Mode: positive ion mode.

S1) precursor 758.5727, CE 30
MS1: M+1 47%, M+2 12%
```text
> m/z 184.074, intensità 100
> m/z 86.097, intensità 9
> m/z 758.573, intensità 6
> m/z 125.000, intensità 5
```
Likely formula C42H80NO8P ([M+H]+, ion C42H81NO8P+). Likely class: Glycerophospholipids. Retention 308 s.
Fragment ions: 758.573 C42H81NO8P+ (precursor) | 184.074 C5H15NO4P+ | 125.000 C2H6O4P+ | 86.097 C5H12N+

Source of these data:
Source: Homo sapiens
MS platform: Thermo Q Exactive Plus Orbitrap
Material: jejunum lumen supernatant
Method: CSH, positive mode
Time: time point 10
Sample metadata: factor: Time point 10
Data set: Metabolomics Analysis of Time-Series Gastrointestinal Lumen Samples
